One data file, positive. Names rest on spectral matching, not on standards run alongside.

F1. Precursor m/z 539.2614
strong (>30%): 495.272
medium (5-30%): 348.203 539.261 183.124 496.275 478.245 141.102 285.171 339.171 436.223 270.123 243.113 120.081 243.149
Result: Likely formula C27H34N6O6 ([M+H]+, ion C27H35N6O6+). Class: Carboxylic acids and derivatives. (p = 0.95). Eluted at 3.7 min.
Annotated peaks: 539.261 = C27H35N6O6+ (precursor); 495.272 = C26H35N6O4+ loss of CO2; 478.245 = C26H32N5O4+ loss of CH3NO2; 436.223 = C25H30N3O4+; 348.203 = C17H26N5O3+; 339.171 = C20H23N2O3+; 270.123 = C15H16N3O2+; 243.149 = C15H19N2O+; 243.113 = C14H15N2O2+; 183.124 = C8H15N4O+; 141.102 = C7H13N2O+

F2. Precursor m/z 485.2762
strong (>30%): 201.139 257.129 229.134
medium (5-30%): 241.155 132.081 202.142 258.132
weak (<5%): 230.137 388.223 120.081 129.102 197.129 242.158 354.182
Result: Likely formula C26H36N4O5 ([M+H]+, ion C26H37N4O5+). Class: Carboxylic acids and derivatives. (p = 0.95). Eluted at 3.7 min.
Annotated peaks: 388.223 = C21H30N3O4+ loss of C5H7NO; 257.129 = C15H17N2O2+; 241.155 = C12H21N2O3+; 229.134 = C14H17N2O+; 201.139 = C13H17N2+; 132.081 = C9H10N+

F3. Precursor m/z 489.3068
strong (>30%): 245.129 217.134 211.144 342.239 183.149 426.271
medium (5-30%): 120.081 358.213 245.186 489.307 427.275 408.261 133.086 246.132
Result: Likely formula C26H40N4O5 ([M+H]+, ion C26H41N4O5+). Class: Polypeptides. (p = 0.99). Eluted at 3.8 min.
Annotated peaks: 489.307 = C26H41N4O5+ (precursor); 408.261 = C22H36N2O5+•; 358.213 = C20H28N3O3+; 342.239 = C17H32N3O4+; 245.186 = C12H25N2O3+; 245.129 = C14H17N2O2+; 217.134 = C13H17N2O+; 211.144 = C11H19N2O2+; 183.149 = C10H19N2O+

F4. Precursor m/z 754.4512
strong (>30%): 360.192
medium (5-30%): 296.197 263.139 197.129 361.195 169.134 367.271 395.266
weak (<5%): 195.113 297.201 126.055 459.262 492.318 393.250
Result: Ion formula C39H60N7O8+; adduct and structure open. Class: Polypeptides. (p = 0.92). Eluted at 3.9 min.
Annotated peaks: 367.271 = C19H35N4O3+; 296.197 = C15H26N3O3+; 263.139 = C14H19N2O3+; 197.129 = C10H17N2O2+; 169.134 = C9H17N2O+

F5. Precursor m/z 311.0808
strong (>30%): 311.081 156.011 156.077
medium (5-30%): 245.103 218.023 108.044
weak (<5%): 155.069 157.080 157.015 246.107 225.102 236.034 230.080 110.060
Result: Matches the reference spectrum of Sulfadimethoxine. Formula C12H14N4O4S, ion [M+H]+, structure O=S(=O)(Nc1cc(OC)nc(OC)n1)c1ccc(N)cc1. (Benzenoids / Benzene and substituted derivatives). Eluted at 3.9 min.
Annotated peaks: 311.081 = C12H15N4O4S+ (precursor); 245.103 = C12H13N4O2+ loss of H2O2S; 218.023 = C6H8N3O4S+ from *S(=O)(=O)Nc1cc(OC)nc(OC)n1; 156.077 = C6H10N3O2+ from *Nc1cc(OC)nc(OC)n1; 156.011 = C6H6NO2S+ from *S(=O)(=O)c1ccc(N)cc1; 108.044 = C6H6NO+

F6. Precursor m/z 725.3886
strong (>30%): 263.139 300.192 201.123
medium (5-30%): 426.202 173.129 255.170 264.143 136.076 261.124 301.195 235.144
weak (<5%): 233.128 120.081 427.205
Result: Likely formula C37H52N6O9 ([M+H]+, ion C37H53N6O9+). Class: Carboxylic acids and derivatives. (p = 0.98). Eluted at 3.9 min.
Annotated peaks: 426.202 = C23H28N3O5+; 300.192 = C14H26N3O4+; 263.139 = C14H19N2O3+; 261.124 = C14H17N2O3+; 255.170 = C13H23N2O3+; 235.144 = C13H19N2O2+; 233.128 = C13H17N2O2+; 201.123 = C9H17N2O3+; 173.129 = C8H17N2O2+; 136.076 = C8H10NO+
Chance of each structure for C37H52N6O9 [M+H]+: CC(C)CC(NC(=O)C(N)CO)C(=O)NC(C(=O)NC(Cc1ccc(O)cc1)C(=O)N1CCCC1C(=O)NC(Cc1ccccc1)C(=O)O)C(C)C (in silico), p=0.10; other, p=0.90

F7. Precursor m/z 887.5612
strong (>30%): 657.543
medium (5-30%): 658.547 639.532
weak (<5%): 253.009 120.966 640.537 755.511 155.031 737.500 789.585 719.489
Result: Unassigned. Eluted at 6.2 min.

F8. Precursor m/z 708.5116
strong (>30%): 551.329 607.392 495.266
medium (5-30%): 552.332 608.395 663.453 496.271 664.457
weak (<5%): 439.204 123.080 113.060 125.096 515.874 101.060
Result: No annotation. Eluted at 8.5 min.

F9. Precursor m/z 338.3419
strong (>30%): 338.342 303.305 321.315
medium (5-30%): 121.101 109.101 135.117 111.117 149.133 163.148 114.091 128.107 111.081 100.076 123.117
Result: Level 3: C22H43NO | [M+H]+ | FA 22:1 amide or isomer. (fatty acid amide). Eluted at 9.0 min.
Annotated peaks: 338.342 = C22H44NO+ (precursor); 321.315 = C22H41O+ loss of NH3; 303.305 = C22H39+ loss of H2O + NH3; 163.148 = C12H19+; 149.133 = C11H17+; 135.117 = C10H15+; 128.107 = C7H14NO+; 123.117 = C9H15+; 121.101 = C9H13+; 114.091 = C6H12NO+; 111.117 = C8H15+; 109.101 = C8H13+; 100.076 = C5H10NO+

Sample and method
Species: Variovorax sp. GV004
Mass spectrometer: Q Exactive
Preparation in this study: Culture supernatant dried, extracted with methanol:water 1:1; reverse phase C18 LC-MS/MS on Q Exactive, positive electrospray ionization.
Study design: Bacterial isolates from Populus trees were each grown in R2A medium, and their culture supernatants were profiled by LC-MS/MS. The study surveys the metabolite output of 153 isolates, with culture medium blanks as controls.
Strain: Variovorax sp. GV004
Method: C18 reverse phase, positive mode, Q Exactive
Medium: R2A
Extract: methanol-water (1:1)
Material: culture supernatant
Data set: Populus trees 153 microbial isolates
Tags: Populus tree, Plant-microbiome
Accession: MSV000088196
